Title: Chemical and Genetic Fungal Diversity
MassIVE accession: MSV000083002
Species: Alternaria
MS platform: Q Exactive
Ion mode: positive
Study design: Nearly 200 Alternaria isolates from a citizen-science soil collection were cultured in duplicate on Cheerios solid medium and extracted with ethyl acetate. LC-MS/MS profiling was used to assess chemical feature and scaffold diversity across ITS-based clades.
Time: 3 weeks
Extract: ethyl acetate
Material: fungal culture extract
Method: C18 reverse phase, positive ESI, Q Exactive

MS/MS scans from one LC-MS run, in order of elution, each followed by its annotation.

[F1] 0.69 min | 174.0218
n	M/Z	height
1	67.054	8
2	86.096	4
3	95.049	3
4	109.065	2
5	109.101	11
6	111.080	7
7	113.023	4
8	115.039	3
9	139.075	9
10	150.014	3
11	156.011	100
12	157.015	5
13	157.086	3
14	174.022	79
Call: Likely formula C6H7NO3S ([M+H]+, ion C6H8NO3S+).
Fragment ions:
67.054 C5H7+
156.011 C6H6NO2S+ (loss of H2O)
174.022 C6H8NO3S+ (precursor)

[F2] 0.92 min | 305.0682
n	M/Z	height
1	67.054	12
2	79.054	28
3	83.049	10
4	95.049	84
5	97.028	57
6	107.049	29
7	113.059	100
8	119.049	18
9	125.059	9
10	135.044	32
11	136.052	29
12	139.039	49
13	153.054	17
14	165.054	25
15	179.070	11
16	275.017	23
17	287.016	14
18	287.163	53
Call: Likely formula C12H16O7S ([M+H]+, ion C12H17O7S+). This ion alone may not settle the call.
Fragment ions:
67.054 C5H7+
79.054 C6H7+
83.049 C5H7O+
95.049 C6H7O+
97.028 C5H5O2+
107.049 C7H7O+
113.059 C6H9O2+
119.049 C8H7O+
125.059 C7H9O2+
135.044 C8H7O2+
136.052 C8H8O2+•
139.039 C7H7O3+
153.054 C8H9O3+
165.054 C9H9O3+
179.070 C10H11O3+

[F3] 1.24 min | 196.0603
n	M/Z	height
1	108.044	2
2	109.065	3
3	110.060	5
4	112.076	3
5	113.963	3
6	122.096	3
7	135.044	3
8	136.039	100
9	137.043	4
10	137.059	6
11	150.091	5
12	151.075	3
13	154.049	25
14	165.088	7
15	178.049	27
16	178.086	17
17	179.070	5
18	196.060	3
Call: Formula C9H9NO4, ion [M+H]+. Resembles N-Acetyl Mesalazine (CC(=O)Nc1ccc(O)c(C(=O)O)c1) but not peak for peak; possibly an isomer. Compound class: Benzene and substituted derivatives.
Fragment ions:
108.044 C6H6NO+ (loss of C3H4O3)
136.039 C7H6NO2+ (loss of C2H4O2)
154.049 C7H8NO3+ (loss of C2H2O)
178.049 C9H8NO3+ (loss of H2O)
196.060 C9H10NO4+ (precursor)

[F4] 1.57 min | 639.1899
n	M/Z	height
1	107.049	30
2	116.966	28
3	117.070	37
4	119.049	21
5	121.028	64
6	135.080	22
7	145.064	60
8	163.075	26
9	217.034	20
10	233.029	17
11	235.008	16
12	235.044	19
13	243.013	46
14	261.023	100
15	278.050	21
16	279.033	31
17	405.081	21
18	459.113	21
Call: Formula only (level 4): C29H34O16, [M+H]+.
Fragment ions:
107.049 C7H7O+
117.070 C9H9+
119.049 C8H7O+
121.028 C7H5O2+
135.080 C9H11O+
145.064 C10H9O+
163.075 C10H11O2+
217.034 C8H9O7+
233.029 C8H9O8+
235.008 C7H7O9+
235.044 C8H11O8+
243.013 C9H7O8+
261.023 C9H9O9+
279.033 C9H11O10+
405.081 C19H17O10+
459.113 C19H23O13+

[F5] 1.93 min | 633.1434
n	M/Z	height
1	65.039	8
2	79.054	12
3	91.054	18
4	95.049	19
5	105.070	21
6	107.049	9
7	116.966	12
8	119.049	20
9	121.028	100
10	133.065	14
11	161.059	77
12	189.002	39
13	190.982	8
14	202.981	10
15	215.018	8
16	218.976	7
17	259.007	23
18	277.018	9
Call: Ion C29H29O16+; neutral C29H28O16, RDBE 16; structure open.
Fragment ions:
65.039 C5H5+
79.054 C6H7+
91.054 C7H7+
95.049 C6H7O+
105.070 C8H9+
107.049 C7H7O+
119.049 C8H7O+
121.028 C7H5O2+
133.065 C9H9O+
161.059 C10H9O2+
189.002 C6H5O7+
190.982 C5H3O8+
215.018 C8H7O7+
259.007 C9H7O9+
277.018 C9H9O10+

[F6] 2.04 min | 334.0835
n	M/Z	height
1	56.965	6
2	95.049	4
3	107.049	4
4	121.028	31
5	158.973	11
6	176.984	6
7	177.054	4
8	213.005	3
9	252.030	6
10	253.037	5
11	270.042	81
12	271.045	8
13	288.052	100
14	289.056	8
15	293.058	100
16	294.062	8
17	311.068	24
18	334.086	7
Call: Unassigned.

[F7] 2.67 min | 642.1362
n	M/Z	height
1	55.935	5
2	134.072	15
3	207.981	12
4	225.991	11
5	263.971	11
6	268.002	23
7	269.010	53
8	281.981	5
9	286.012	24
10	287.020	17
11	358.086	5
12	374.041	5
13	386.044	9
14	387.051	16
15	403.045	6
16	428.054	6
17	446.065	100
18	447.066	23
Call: Not annotated.

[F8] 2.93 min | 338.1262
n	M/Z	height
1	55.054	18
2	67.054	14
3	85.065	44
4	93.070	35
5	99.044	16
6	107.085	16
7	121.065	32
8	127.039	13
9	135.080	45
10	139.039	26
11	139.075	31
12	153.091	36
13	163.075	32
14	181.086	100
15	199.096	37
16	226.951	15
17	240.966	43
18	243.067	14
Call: Likely formula C13H20O7S ([M+NH4]+, ion C13H24NO7S+).
Fragment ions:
55.054 C4H7+
67.054 C5H7+
85.065 C5H9O+
93.070 C7H9+
99.044 C5H7O2+
107.085 C8H11+
121.065 C8H9O+
127.039 C6H7O3+
135.080 C9H11O+
139.039 C7H7O3+
139.075 C8H11O2+
153.091 C9H13O2+
163.075 C10H11O2+
181.086 C10H13O3+
199.096 C10H15O4+

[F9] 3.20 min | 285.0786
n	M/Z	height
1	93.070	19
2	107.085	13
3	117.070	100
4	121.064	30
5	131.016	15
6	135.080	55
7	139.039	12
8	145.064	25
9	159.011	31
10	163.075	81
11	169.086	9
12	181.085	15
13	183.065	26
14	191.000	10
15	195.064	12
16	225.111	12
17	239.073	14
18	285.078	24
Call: The ion is C13H17O5S+.
Fragment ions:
93.070 C7H9+
107.085 C8H11+
117.070 C9H9+
121.064 C8H9O+
131.016 C5H7O2S+
135.080 C9H11O+
139.039 C7H7O3+
145.064 C10H9O+
159.011 C6H7O3S+
163.075 C10H11O2+
169.086 C9H13O3+
181.085 C10H13O3+
183.065 C9H11O4+
191.000 C6H7O5S+ (loss of C7H10)
195.064 C10H11O4+ (loss of C3H6OS)
225.111 C12H17O4+ (loss of COS)
239.073 C12H15O3S+ (loss of CH2O2)
285.078 C13H17O5S+ (precursor)

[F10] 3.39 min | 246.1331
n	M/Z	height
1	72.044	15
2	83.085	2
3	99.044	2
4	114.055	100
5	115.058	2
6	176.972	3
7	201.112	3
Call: The ion is C11H20NO5+. Class: Carboxylic acids and derivatives.
Fragment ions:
72.044 C3H6NO+
114.055 C5H8NO2+

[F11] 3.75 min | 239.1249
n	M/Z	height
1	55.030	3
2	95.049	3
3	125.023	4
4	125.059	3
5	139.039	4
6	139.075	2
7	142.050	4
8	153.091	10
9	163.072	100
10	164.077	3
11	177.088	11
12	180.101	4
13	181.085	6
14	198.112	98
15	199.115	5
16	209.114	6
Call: The ion is C11H20NaO4+. This ion alone may not settle the call.
Fragment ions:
153.091 C9H13O2+ (loss of C2H7NaO2)
163.072 C8H12NaO2+ (loss of C3H8O2)
177.088 C9H14NaO2+ (loss of C2H6O2)
209.114 C10H18NaO3+ (loss of CH2O)

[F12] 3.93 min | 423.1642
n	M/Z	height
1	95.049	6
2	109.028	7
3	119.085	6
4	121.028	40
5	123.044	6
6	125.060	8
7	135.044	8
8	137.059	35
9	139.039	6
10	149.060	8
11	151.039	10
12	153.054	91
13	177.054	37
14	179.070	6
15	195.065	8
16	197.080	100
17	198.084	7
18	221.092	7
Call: Likely formula C21H26O9 ([M+H]+, ion C21H27O9+).
Fragment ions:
95.049 C6H7O+
109.028 C6H5O2+
119.085 C9H11+
121.028 C7H5O2+
123.044 C7H7O2+
125.060 C7H9O2+
135.044 C8H7O2+
137.059 C8H9O2+
139.039 C7H7O3+
149.060 C9H9O2+
151.039 C8H7O3+
153.054 C8H9O3+
177.054 C10H9O3+
179.070 C10H11O3+
195.065 C10H11O4+
197.080 C10H13O4+

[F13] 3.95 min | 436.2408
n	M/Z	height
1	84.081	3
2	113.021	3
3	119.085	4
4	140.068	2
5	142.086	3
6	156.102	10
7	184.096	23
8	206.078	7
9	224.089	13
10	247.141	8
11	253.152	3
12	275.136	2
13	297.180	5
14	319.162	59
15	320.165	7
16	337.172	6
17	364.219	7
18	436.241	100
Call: Likely formula C20H35N3O6 ([M+Na]+, ion C20H35N3NaO6+).
Fragment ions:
84.081 C5H10N+
113.021 C3H6NaO3+
119.085 C9H11+
142.086 C7H12NO2+
156.102 C8H14NO2+
184.096 C9H14NO3+
206.078 C9H13NNaO3+
224.089 C9H15NNaO4+
247.141 C12H20N2NaO2+
253.152 C11H22N2NaO3+
297.180 C15H25N2O4+
319.162 C15H24N2NaO4+
337.172 C15H26N2NaO5+ (loss of C5H9NO)
364.219 C17H31N3NaO4+ (loss of C3H4O2)
436.241 C20H35N3NaO6+ (precursor)

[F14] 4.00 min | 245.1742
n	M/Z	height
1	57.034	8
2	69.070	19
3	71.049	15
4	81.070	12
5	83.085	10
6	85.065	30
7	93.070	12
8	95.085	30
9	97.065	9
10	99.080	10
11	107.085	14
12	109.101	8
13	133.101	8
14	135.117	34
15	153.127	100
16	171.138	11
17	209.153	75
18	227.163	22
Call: Likely formula C13H24O4 ([M+H]+, ion C13H25O4+).
Fragment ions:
57.034 C3H5O+
69.070 C5H9+
71.049 C4H7O+
81.070 C6H9+
83.085 C6H11+
85.065 C5H9O+
93.070 C7H9+
95.085 C7H11+
97.065 C6H9O+
99.080 C6H11O+
107.085 C8H11+
109.101 C8H13+
133.101 C10H13+
135.117 C10H15+
153.127 C10H17O+ (loss of C3H8O3)
171.138 C10H19O2+ (loss of C3H6O2)
209.153 C13H21O2+ (loss of 2 H2O)
227.163 C13H23O3+ (loss of H2O)

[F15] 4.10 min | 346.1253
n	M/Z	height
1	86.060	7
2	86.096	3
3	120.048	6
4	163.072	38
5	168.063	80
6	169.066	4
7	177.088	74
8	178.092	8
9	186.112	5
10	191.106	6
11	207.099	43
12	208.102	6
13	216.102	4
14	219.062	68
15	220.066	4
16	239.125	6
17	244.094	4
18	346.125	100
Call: Likely formula C16H21NO6 ([M+Na]+, ion C16H21NNaO6+).
Fragment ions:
86.060 C4H8NO+
86.096 C5H12N+
163.072 C8H12NaO2+
168.063 C6H11NNaO3+
177.088 C9H14NaO2+
186.112 C9H16NO3+
191.106 C12H15O2+
207.099 C10H16NaO3+
216.102 C13H14NO2+
219.062 C10H12NaO4+
244.094 C12H15NNaO3+
346.125 C16H21NNaO6+ (precursor)

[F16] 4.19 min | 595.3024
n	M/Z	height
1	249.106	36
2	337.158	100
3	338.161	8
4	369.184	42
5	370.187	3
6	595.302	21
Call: The ion is C36H44NaO6+. This ion alone may not settle the call.
Fragment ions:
337.158 C25H21O+
369.184 C26H25O2+
595.302 C36H44NaO6+ (precursor)

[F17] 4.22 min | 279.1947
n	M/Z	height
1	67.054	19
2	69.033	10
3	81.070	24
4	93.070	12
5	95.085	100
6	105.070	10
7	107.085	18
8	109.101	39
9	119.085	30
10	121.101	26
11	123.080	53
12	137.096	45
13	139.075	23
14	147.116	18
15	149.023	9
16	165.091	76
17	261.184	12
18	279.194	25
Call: Level 3: related to the [M+H]+ ion of b-Caryophyllene oxide, C=C1CCC2OC2(C)CCC2C1CC2(C)C, with +C2H2O2 (+58.0055 Da). Likely C17H26O3, observed as [M+H]+. The formula is firmer than the structure.
Fragment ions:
67.054 C5H7+
81.070 C6H9+
93.070 C7H9+
95.085 C7H11+
105.070 C8H9+
107.085 C8H11+
109.101 C8H13+
119.085 C9H11+
121.101 C9H13+
123.080 C8H11O+
137.096 C9H13O+
139.075 C8H11O2+
147.116 C11H15+
165.091 C10H13O2+
261.184 C17H25O2+ (loss of H2O)
279.194 C17H27O3+ (precursor)

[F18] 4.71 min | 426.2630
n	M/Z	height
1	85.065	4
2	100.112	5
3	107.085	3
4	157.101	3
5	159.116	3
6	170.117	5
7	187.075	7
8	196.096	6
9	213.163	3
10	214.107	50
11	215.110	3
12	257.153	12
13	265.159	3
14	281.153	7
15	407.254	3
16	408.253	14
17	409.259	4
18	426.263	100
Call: The ion is C26H36NO4+.
Fragment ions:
85.065 C5H9O+
100.112 C6H14N+
107.085 C8H11+
157.101 C12H13+
159.116 C12H15+
170.117 C9H16NO2+
187.075 C12H11O2+
196.096 C10H14NO3+
213.163 C16H21+
214.107 C10H16NO4+
257.153 C17H21O2+
265.159 C19H21O+
281.153 C19H21O2+
408.253 C26H34NO3+ (loss of H2O)
426.263 C26H36NO4+ (precursor)

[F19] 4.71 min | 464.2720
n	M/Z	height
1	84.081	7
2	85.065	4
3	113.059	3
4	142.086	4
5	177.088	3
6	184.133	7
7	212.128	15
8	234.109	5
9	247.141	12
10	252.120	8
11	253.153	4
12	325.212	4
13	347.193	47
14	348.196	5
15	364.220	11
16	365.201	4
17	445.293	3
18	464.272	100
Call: Likely formula C22H39N3O6 ([M+Na]+, ion C22H39N3NaO6+).
Fragment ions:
84.081 C5H10N+
85.065 C5H9O+
113.059 C6H9O2+
142.086 C7H12NO2+
177.088 C9H14NaO2+
184.133 C10H18NO2+
212.128 C11H18NO3+
234.109 C11H17NNaO3+
247.141 C12H20N2NaO2+
252.120 C11H19NNaO4+
253.153 C11H22N2NaO3+
347.193 C17H28N2NaO4+
364.220 C17H31N3NaO4+
464.272 C22H39N3NaO6+ (precursor)

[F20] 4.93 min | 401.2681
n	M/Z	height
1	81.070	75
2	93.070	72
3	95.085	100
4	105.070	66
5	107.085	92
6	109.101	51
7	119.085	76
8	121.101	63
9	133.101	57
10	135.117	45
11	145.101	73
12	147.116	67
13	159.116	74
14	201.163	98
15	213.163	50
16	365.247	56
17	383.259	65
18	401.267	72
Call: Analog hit: Bufalin | CC12CCC(O)CC1CCC1C2CCC2(C)C(c3ccc(=O)oc3)CCC12O | [M+H]+ | delta +14.0157 | +CH2. That gives C25H36O4 ([M+H]+). Probably one more CH2 (methylated form or homolog); the site is not known. The link is tentative.
Fragment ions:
81.070 C6H9+
93.070 C7H9+
95.085 C7H11+
105.070 C8H9+
107.085 C8H11+
109.101 C8H13+
119.085 C9H11+
121.101 C9H13+
133.101 C10H13+
135.117 C10H15+
145.101 C11H13+
147.116 C11H15+
159.116 C12H15+
201.163 C15H21+
213.163 C16H21+
365.247 C25H33O2+ (loss of 2 H2O)
383.259 C25H35O3+ (loss of H2O)
401.267 C25H37O4+ (precursor)
